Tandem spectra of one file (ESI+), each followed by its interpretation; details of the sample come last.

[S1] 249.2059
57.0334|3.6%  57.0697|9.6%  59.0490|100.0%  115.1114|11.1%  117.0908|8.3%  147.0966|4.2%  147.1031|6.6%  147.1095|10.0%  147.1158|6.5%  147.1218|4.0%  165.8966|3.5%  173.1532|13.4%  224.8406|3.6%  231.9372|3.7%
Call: C13H29O4+; most likely C13H28O4 as [M+H]+. No structure assigned. Likely class: Organooxygen compounds. Eluted at 0.1 min.
Chance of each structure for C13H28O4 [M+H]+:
Tri(propylene glycol) butyl ether, CCCCOCC(C)OCC(C)OCC(C)O, p=0.11
2-[2-(2-butoxypropoxy)propoxy]propan-1-ol, CCCCOC(C)COC(C)COC(C)CO, p=0.04
3-[3-(3-butoxypropoxy)propoxy]propan-1-ol, CCCCOCCCOCCCOCCCO, p=0.03
none of these, p=0.82

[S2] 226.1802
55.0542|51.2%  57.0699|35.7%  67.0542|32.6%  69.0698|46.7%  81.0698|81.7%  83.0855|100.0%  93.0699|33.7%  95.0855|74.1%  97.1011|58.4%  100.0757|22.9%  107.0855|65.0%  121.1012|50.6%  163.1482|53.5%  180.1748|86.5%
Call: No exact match. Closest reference: FA 13:1;O2 ([M+H-H2O]+ 227.1642), shifted by -0.9840 (+HN -O). Ion formula C13H24NO2+. Likely change: O replaced by NH (such as acid to amide). The scaffold is a hypothesis. Eluted at 1.6 min.

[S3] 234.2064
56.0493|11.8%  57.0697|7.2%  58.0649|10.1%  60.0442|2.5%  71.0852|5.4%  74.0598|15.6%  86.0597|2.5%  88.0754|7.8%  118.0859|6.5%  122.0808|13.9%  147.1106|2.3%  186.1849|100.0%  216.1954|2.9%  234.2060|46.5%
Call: Composition C12H28NO3+; not identified further. Likely class: Organonitrogen compounds. Eluted at 1.6 min.

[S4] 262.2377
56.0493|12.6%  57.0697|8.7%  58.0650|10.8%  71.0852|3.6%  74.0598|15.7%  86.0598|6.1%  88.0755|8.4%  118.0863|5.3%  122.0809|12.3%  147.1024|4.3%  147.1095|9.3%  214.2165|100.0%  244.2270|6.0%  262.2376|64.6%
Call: Composition C14H32NO3+; not identified further. Eluted at 1.7 min.

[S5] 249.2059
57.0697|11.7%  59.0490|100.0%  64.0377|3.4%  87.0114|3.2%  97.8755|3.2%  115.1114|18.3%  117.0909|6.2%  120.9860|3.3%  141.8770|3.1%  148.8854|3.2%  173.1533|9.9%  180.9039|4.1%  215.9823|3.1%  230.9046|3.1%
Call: C13H29O4+; most likely C13H28O4 as [M+H]+. No structure assigned. Likely class: Organooxygen compounds. Eluted at 3.7 min.
Chance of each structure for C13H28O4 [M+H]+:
Tri(propylene glycol) butyl ether, CCCCOCC(C)OCC(C)OCC(C)O, p=0.11
2-[2-(2-butoxypropoxy)propoxy]propan-1-ol, CCCCOC(C)COC(C)COC(C)CO, p=0.04
3-[3-(3-butoxypropoxy)propoxy]propan-1-ol, CCCCOCCCOCCCOCCCO, p=0.03
none of these, p=0.82

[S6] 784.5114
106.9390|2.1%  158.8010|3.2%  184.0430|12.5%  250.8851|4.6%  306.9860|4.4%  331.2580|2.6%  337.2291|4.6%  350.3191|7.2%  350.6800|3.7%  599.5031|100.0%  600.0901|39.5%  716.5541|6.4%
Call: PS 36:4, C42H74NO10P, [M+H]+; phosphatidylserine by its class-specific fragments. Sum composition; the individual chains are not resolved. Eluted at 7.8 min.

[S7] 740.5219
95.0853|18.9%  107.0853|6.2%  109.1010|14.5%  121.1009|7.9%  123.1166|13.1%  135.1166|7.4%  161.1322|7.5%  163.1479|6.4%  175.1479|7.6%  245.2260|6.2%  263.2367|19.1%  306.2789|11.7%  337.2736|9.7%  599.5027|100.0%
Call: Lipid: PE 36:4 (C41H74NO8P, [M+H]+). Only the total of carbons and double bonds is known. Eluted at 9.9 min.

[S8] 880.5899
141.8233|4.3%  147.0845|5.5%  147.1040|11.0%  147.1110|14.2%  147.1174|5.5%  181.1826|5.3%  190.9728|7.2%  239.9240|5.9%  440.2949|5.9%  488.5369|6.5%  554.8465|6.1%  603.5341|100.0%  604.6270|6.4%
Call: Fragments are those of a phosphatidylinositol. Mass fits PI 36:2, C45H83O13P, as [M+NH4]+. Eluted at 10.7 min.

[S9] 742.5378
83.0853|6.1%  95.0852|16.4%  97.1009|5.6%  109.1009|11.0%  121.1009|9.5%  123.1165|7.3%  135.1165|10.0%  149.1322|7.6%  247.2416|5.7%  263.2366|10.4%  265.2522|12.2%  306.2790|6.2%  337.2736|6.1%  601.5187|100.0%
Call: PE 36:3, C41H76NO8P, [M+H]+; phosphatidylethanolamine by its class-specific fragments. Eluted at 11.5 min.

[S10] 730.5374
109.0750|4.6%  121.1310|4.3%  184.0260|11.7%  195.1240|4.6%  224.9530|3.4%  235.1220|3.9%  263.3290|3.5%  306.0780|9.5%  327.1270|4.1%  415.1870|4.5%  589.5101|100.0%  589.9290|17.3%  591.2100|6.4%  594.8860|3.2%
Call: Composition C40H77NO8P+; not identified further. Likely class: Glycerophospholipids. Eluted at 12.1 min.

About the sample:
Species: Komagataella phaffii
Instrument: Orbitrap ID-X
Preparation in this study: Reverse phase Acquity HSS T3 column (2.1x150 mm, 1.8 um), ACN/water and IPA/ACN with ammonium formate and formic acid, 23 min gradient; Orbitrap ID-X, positive mode, MSn with ion trap MS3.
Method: reverse phase, positive mode, MSn (MS3) on Orbitrap ID-X
Material: yeast cells
Title: Komagataella phaffii lipids RP IDX
Tags: yeast, RP, lipids
